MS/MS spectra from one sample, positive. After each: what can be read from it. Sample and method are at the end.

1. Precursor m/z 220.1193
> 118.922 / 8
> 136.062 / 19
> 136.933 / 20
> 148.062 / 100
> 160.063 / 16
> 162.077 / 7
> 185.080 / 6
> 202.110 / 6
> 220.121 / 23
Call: Composition C10H14N5O+; not identified further. Class: Imidazopyrimidines. RT = 0.3 min.
Peak assignments: 136.062 C5H6N5+ (loss of C5H8O) | 148.062 C6H6N5+ (loss of C4H8O) | 160.063 C9H8N2O+• | 162.077 C7H8N5+ (loss of C3H6O) | 220.121 C10H14N5O+ precursor

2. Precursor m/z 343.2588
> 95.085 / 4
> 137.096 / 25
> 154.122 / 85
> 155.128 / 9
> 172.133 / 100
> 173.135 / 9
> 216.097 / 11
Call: Composition C18H35N2O4+; not identified further. Class: Carboxylic acids and derivatives. RT = 1.0 min.
Peak assignments: 95.085 C7H11+ | 137.096 C9H13O+ | 154.122 C9H16NO+ (loss of C9H19NO3) | 172.133 C9H18NO2+ (loss of C9H17NO2)

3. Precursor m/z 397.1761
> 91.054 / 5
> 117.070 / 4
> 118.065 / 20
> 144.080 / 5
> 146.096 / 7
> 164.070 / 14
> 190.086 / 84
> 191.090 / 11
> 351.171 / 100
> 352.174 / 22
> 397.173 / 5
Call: Benazeprilat, C22H24N2O5, [M+H]+, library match (level 2). SMILES O=C(O)CN1C(=O)C(NC(CCc2ccccc2)C(=O)O)CCc2ccccc21 Regioisomers cannot be ruled out by MS2. Compound class: Organic acids and derivatives / Carboxylic acids and derivatives. RT = 3.5 min.
Peak assignments: 91.054 C7H7+ benzyl/tropylium | 117.070 C9H9+ | 118.065 C8H8N+ | 144.080 C10H10N+ | 146.096 C10H12N+ | 164.070 C9H10NO2+ | 190.086 C11H12NO2+ | 351.171 C21H23N2O3+ (loss of CH2O2) | 397.173 C22H25N2O5+ precursor

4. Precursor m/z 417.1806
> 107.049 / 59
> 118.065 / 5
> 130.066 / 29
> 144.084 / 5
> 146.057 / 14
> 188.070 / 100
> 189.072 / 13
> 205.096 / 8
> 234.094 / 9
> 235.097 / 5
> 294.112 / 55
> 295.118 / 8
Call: Likely formula C25H24N2O4 ([M+H]+, ion C25H25N2O4+). RT = 3.8 min.
Peak assignments: 107.049 C7H7O+ | 118.065 C8H8N+ | 130.066 C9H8N+ | 188.070 C11H10NO2+ | 235.097 C13H15O4+ (loss of C12H10N2) | 294.112 C18H16NO3+ (loss of C7H9NO)

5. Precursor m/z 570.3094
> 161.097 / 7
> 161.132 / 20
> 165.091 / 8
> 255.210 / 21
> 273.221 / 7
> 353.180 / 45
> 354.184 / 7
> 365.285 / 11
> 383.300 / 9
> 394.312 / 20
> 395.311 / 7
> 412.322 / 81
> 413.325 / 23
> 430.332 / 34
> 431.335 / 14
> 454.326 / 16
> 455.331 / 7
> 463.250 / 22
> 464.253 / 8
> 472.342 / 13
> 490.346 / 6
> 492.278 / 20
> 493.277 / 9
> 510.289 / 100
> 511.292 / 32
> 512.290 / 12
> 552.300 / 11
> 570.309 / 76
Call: Likely formula C29H47NO8S ([M+H]+, ion C29H48NO8S+). Class: Steroids and steroid derivatives. RT = 4.3 min.
Peak assignments: 161.132 C12H17+ | 165.091 C10H13O2+ | 255.210 C19H27+ | 273.221 C19H29O+ | 365.285 C26H37O+ | 394.312 C24H44NOS+ (loss of C5H4O7) | 412.322 C27H42NO2+ (loss of C2H6O6S) | 430.332 C27H44NO3+ (loss of C2H4O5S) | 463.250 C26H39O5S+ (loss of C3H9NO3) | 472.342 C29H46NO4+ (loss of H2O4S) | 492.278 C27H42NO5S+ (loss of C2H6O3) | 510.289 C27H44NO6S+ (loss of C2H4O2) | 552.300 C29H46NO7S+ (loss of H2O) | 570.309 C29H48NO8S+ precursor

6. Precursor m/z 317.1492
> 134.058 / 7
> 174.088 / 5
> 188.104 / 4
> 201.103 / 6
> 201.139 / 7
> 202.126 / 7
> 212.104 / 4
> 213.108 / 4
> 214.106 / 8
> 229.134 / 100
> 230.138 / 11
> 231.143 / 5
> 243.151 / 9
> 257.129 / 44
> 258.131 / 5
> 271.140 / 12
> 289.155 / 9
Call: Likely formula C17H20N2O4 ([M+H]+, ion C17H21N2O4+). RT = 4.5 min.
Peak assignments: 201.139 C13H17N2+ (loss of C4H4O4) | 229.134 C14H17N2O+ (loss of C3H4O3) | 257.129 C15H17N2O2+ (loss of C2H4O2) | 289.155 C16H21N2O3+ (loss of CO)

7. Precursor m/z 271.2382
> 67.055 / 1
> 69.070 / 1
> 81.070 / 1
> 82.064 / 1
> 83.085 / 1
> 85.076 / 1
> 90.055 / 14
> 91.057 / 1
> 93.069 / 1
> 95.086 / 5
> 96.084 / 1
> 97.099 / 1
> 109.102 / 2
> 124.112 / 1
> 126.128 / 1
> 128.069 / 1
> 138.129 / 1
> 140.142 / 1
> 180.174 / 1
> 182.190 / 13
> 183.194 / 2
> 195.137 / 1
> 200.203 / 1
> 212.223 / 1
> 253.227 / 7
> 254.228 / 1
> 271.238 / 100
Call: Ion formula probably C15H31N2O2+. RT = 4.9 min.
Peak assignments: 67.055 C5H7+ | 69.070 C5H9+ | 81.070 C6H9+ (loss of C9H22N2O2) | 83.085 C6H11+ (loss of C9H20N2O2) | 85.076 C4H9N2+ (loss of C11H22O2) | 90.055 C3H8NO2+ (loss of C12H23N) | 93.069 C7H9+ (loss of C8H22N2O2) | 95.086 C7H11+ (loss of C8H20N2O2) | 109.102 C8H13+ (loss of C7H18N2O2) | 124.112 C8H14N+ (loss of C7H17NO2) | 126.128 C8H16N+ (loss of C7H15NO2) | 180.174 C12H22N+ (loss of C3H9NO2) | 182.190 C12H24N+ (loss of C3H7NO2) | 253.227 C15H29N2O+ (loss of H2O) | 271.238 C15H31N2O2+ precursor

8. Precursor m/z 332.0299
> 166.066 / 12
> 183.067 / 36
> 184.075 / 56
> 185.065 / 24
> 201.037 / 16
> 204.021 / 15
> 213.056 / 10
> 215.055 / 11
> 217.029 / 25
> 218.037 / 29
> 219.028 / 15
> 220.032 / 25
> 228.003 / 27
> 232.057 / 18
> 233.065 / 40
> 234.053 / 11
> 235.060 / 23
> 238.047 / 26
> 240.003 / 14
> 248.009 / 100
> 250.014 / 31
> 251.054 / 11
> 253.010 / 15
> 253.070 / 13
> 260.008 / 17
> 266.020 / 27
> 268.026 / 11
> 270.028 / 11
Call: No annotation. RT = 5.6 min

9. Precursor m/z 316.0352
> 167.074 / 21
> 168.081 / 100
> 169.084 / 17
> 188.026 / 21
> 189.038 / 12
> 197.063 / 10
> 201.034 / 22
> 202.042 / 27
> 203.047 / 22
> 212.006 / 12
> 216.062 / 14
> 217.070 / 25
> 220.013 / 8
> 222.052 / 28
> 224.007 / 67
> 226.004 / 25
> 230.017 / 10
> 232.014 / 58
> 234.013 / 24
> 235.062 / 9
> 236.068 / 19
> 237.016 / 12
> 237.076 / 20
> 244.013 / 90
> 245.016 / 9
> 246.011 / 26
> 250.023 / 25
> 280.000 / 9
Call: Level 2: Efavirenz | C14H9ClF3NO2 | [M+H]+ | O=C1Nc2ccc(Cl)cc2C(C#CC2CC2)(C(F)(F)F)O1 No standard was run, so an isomer is possible. Belongs to Benzoxazines. RT = 6.0 min.
Peak assignments: 167.074 C9H10FNO+• | 168.081 C12H10N+ (loss of C2ClF3O2) | 188.026 C11H7ClN+ (loss of C3H3F3O2) | 189.038 C11H5F2N+• | 201.034 C12H6FO2+ (loss of C2H4ClF2N) | 212.006 C10H5ClF2N+ (loss of C4H5FO2) | 216.062 C13H8F2N+ (loss of CH2ClFO2) | 217.070 C13H9F2N+• | 220.013 C9H6ClF3N+ (loss of C5H4O2) | 222.052 C12H7F3N+ (loss of C2H3ClO2) | 224.007 C11H5ClF2N+ (loss of C3H5FO2) | 230.017 C13H6ClFN+ (loss of CH4F2O2) | 234.013 C9H7ClF2NO2+ (loss of C5H3F) | 236.068 C13H9F3N+ (loss of CHClO2) | 237.016 C12H4F3O2+ (loss of C2H6ClN) | 237.076 C13H10F3N+• | 244.013 C11H6ClF3N+ (loss of C3H4O2) | 246.011 C13H6ClFNO+ (loss of CH4F2O) | 250.023 C13H7ClF2N+ (loss of CH3FO2)

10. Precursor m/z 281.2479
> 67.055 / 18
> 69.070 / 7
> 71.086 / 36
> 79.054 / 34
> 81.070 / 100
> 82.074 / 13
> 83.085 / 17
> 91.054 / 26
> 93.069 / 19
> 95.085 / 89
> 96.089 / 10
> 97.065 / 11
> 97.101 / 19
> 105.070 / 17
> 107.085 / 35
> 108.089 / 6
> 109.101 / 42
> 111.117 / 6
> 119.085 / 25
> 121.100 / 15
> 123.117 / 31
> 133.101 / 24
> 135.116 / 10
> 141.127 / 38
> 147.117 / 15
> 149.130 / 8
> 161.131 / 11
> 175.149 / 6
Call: Composition C18H33O2+; not identified further. Class: Fatty Acyls. RT = 7.2 min.
Peak assignments: 67.055 C5H7+ | 69.070 C5H9+ | 71.086 C5H11+ | 79.054 C6H7+ | 81.070 C6H9+ | 83.085 C6H11+ (loss of C12H22O2) | 91.054 C7H7+ (loss of C11H26O2) | 93.069 C7H9+ (loss of C11H24O2) | 95.085 C7H11+ (loss of C11H22O2) | 97.065 C6H9O+ (loss of C12H24O) | 97.101 C7H13+ (loss of C11H20O2) | 105.070 C8H9+ (loss of C10H24O2) | 107.085 C8H11+ (loss of C10H22O2) | 109.101 C8H13+ (loss of C10H20O2) | 111.117 C8H15+ (loss of C10H18O2) | 119.085 C9H11+ (loss of C9H22O2) | 121.100 C9H13+ (loss of C9H20O2) | 123.117 C9H15+ (loss of C9H18O2) | 133.101 C10H13+ (loss of C8H20O2) | 135.116 C10H15+ (loss of C8H18O2) | 141.127 C9H17O+ (loss of C9H16O) | 147.117 C11H15+ (loss of C7H18O2)

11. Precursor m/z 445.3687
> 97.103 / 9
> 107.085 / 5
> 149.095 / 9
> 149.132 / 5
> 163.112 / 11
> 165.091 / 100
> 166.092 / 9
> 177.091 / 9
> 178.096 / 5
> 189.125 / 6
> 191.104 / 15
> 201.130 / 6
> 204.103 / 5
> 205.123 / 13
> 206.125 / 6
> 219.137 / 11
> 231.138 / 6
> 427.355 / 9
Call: Composition C29H49O3+; not identified further. Class: Prenol lipids. RT = 8.1 min.
Ranked candidates for C29H48O3 [M+H]+: Cc1c(C)c2c(c(C)c1O)CC(=O)C(C)(CCCC(C)CCCC(C)CCCC(C)C)O2, p=0.09 | Cc1c(C)c2c(c(C)c1O)CCC(C)(CCCC(C)CCCC(C)CCCC1(C)CO1)O2 (in silico), p=0.07 | Cc1c(C)c2c(c(C)c1O)CCC(C)(CCCC(C)CCCC(C)CCC1OC1(C)C)O2 (in silico), p=0.03 | not listed, p=0.81
Peak assignments: 107.085 C8H11+ | 149.132 C11H17+ | 163.112 C11H15O+ | 165.091 C10H13O2+ | 177.091 C11H13O2+ | 219.137 C14H19O2+ | 231.138 C15H19O2+

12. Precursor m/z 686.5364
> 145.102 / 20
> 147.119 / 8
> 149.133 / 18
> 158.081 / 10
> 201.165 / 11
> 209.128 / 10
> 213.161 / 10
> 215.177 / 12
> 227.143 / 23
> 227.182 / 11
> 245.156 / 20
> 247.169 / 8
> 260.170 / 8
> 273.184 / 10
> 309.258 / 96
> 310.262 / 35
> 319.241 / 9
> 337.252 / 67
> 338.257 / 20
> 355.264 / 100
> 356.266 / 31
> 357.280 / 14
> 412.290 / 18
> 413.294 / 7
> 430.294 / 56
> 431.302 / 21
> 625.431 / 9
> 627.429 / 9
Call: Likely formula C42H71NO6 ([M+H]+, ion C42H72NO6+). Class: Steroids and steroid derivatives. RT = 9.9 min.
Ranked candidates for C42H71NO6 [M+H]+: CCCCCCCCCCCCCCCC(=O)OC1CCC2(C)C(CCC3C2CC(=O)C2(C)C(C(C)CCC(=O)NCC(=O)O)CCC32)C1 (in silico), p=0.18 | not listed, p=0.82
Peak assignments: 145.102 C11H13+ | 158.081 C7H12NO3+ | 227.143 C16H19O+ | 247.169 C16H23O2+ | 273.184 C18H25O2+ | 309.258 C23H33+ | 319.241 C24H31+ | 337.252 C24H33O+ | 355.264 C24H35O2+ | 357.280 C24H37O2+ | 430.294 C26H40NO4+ | 431.302 C26H41NO4+•

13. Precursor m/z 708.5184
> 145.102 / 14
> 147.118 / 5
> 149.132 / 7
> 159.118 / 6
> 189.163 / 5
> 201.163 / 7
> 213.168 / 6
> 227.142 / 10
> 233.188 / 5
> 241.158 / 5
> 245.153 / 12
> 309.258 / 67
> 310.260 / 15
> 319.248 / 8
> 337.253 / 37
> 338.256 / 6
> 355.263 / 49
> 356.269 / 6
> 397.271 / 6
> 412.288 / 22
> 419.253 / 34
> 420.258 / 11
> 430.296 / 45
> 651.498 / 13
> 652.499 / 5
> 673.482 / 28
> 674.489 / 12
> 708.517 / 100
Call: Likely formula C42H71NO6 ([M+Na]+, ion C42H71NNaO6+). Class: Steroids and steroid derivatives. Another ion of the same compound would help confirm this. RT = 10.0 min.
Peak assignments: 149.132 C11H17+ | 189.163 C14H21+ | 201.163 C15H21+ | 227.142 C16H19O+ | 233.188 C14H26NaO+ | 241.158 C17H21O+ | 245.153 C16H21O2+ | 309.258 C23H33+ | 319.248 C17H35O5+ | 337.253 C24H33O+ | 355.263 C24H35O2+ | 397.271 C24H38NaO3+ | 430.296 C26H40NO4+ | 708.517 C42H71NNaO6+ precursor

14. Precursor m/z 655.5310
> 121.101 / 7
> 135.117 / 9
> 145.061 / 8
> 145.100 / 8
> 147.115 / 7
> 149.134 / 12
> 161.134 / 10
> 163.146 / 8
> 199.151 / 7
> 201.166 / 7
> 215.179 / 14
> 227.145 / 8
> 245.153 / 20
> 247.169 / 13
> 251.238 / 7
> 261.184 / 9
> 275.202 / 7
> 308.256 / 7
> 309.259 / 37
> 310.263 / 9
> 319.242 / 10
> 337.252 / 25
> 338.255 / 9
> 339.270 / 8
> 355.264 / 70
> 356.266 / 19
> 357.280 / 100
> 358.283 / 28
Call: Likely formula C42H70O5 ([M+H]+, ion C42H71O5+). Class: Steroids and steroid derivatives. RT = 10.1 min.
Ranked candidates for C42H70O5 [M+H]+: 12-keto lithocholic acid-oleic acid, CCCCCCCCC=CCCCCCCCC(=O)OC1CCC2(C)C(CCC3C2CC(=O)C2(C)C(C(C)CCC(=O)O)CCC32)C1 (in silico), p=0.19 | not listed, p=0.81
Peak assignments: 121.101 C9H13+ | 135.117 C10H15+ | 215.179 C16H23+ | 245.153 C16H21O2+ | 247.169 C16H23O2+ | 261.184 C17H25O2+ | 319.242 C24H31+ | 337.252 C24H33O+ | 357.280 C24H37O2+

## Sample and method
Organism or sample type: Homo sapiens
Instrument: maXis
Preparation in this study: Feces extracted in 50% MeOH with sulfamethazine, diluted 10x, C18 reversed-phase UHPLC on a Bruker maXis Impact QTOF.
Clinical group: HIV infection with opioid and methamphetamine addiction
Treatment: with buffer
Extract: 50% methanol
Method: C18 RP-UHPLC, Bruker maXis Impact
Material: feces
Dataset: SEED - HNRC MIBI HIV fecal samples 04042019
